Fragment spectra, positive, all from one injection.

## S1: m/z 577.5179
top [> 60 %] | 577.5190 [C37H69O4+ precursor]
high [25–60 %] | 81.0701 [C6H9+]; 83.0857 [C6H11+]; 85.1012 [C6H13+]; 95.0856 [C7H11+]
mid [5–25 %] | 97.1013 [C7H13+]; 107.0857 [C8H11+]; 109.1011 [C8H13+]; 121.1013 [C9H13+]; 123.1166 [C9H15+]; 135.1170 [C10H15+]; 162.1543; 168.8488; 239.2403; 265.1804 [C16H25O3+]; 284.1552; 330.2533; 517.4592 [C34H61O3+]
-> Composition C37H69O4+; not identified further. Likely class: Glycerolipids. Estimated probability 1.00. Eluted at 22.4 min.

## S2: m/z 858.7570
top [> 60 %] | 561.4881 [C36H65O4+]
high [25–60 %] | 81.0702 [C6H9+]; 95.0857 [C7H11+]; 109.1010 [C8H13+]; 599.5013 [C39H67O4+]
mid [5–25 %] | 79.0545 [C6H7+]; 83.0859 [C6H11+]; 85.9028; 93.0702 [C7H9+]; 97.1013 [C7H13+]; 121.1012 [C9H13+]; 123.1171 [C9H15+]; 124.8893; 137.1329 [C10H17+]; 140.0414; 163.1495; 337.0696; 362.4416; 414.4982; 434.8263; 575.5057 [C37H67O4+]; 607.2565; 624.7682; 751.8754
-> [M+NH4]+ of TG 51:4, C54H96O6 (rule-based lipid annotation). Eluted at 22.5 min.

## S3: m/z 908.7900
top [> 60 %] | 577.5184 [C37H69O4+]; 635.5246 [C39H71O6+]
high [25–60 %] | 81.0700 [C6H9+]; 95.0856 [C7H11+]; 609.5112 [C37H69O6+]
mid [5–25 %] | 83.0857 [C6H11+]; 85.1015 [C6H13+]; 97.1012 [C7H13+]; 109.1015 [C8H13+]; 121.1014 [C9H13+]; 125.0963; 135.1172 [C10H15+]; 155.1429
low [≤ 5 %] | 79.0544; 93.0700; 111.1166 [C8H15+]; 123.1171 [C9H15+]; 137.1326 [C10H17+]; 141.1273; 239.2378 [C16H31O+]; 244.9343; 265.2544; 313.2716; 696.4932; 781.5770; 851.3537
-> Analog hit: TG 51:1 | [M+NH4]+ | delta +43.9898 | +CO2. Ion C55H106NO8+, neutral C55H102O8. Treat the relationship as a lead only. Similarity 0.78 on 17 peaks. Eluted at 22.5 min.

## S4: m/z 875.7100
top [> 60 %] | 875.7103 [C55H96NaO6+ precursor]
mid [5–25 %] | 81.0701 [C6H9+]; 83.0856 [C6H11+]; 93.0701 [C7H9+]; 95.0856 [C7H11+]; 109.1014 [C8H13+]; 121.1013 [C9H13+]; 575.5031; 577.5186; 595.4688 [C37H64NaO4+]; 597.4856; 601.5190; 619.4670 [C39H64NaO4+]
low [≤ 5 %] | 79.0544 [C6H7+]; 85.1016 [C6H13+]; 91.0542 [C7H7+]; 97.1014 [C7H13+]; 105.0699 [C8H9+]; 107.0858 [C8H11+]; 123.1165 [C9H15+]; 133.1017 [C10H13+]; 135.1174 [C10H15+]; 137.1327 [C10H17+]; 147.1171 [C11H15+]; 149.1328 [C11H17+]; 573.4859; 576.5029; 578.5126
-> Ion C55H96NaO6+, likely [M+Na]+ of C55H96O6; structure open. Estimated probability 0.96. Eluted at 22.7 min.

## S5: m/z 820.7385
top [> 60 %] | 521.4562 [C33H61O4+]; 547.4707 [C35H63O4+]; 575.5040 [C37H67O4+]
high [25–60 %] | 81.0701 [C6H9+]; 95.0857 [C7H11+]; 109.1012 [C8H13+]; 523.4700 [C33H63O4+]; 549.4910 [C35H65O4+]; 603.5356 [C39H71O4+]
mid [5–25 %] | 79.0545 [C6H7+]; 80.8785; 83.0855 [C6H11+]; 85.1012 [C6H13+]; 93.0700 [C7H9+]; 97.1013 [C7H13+]; 107.0858 [C8H11+]; 121.1011 [C9H13+]; 123.1168 [C9H15+]; 135.1172 [C10H15+]
-> [M+NH4]+ of TG 48:2, C51H94O6 (rule-based lipid annotation). Eluted at 22.9 min.

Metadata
Source: Serratia plymuthica
Mass spectrometer: Q-Exactive
Preparation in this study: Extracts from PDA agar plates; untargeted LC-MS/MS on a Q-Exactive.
Medium: PDA agar
Treatment: monoculture
Title: Fusarium - Serratia Interaction
Keywords: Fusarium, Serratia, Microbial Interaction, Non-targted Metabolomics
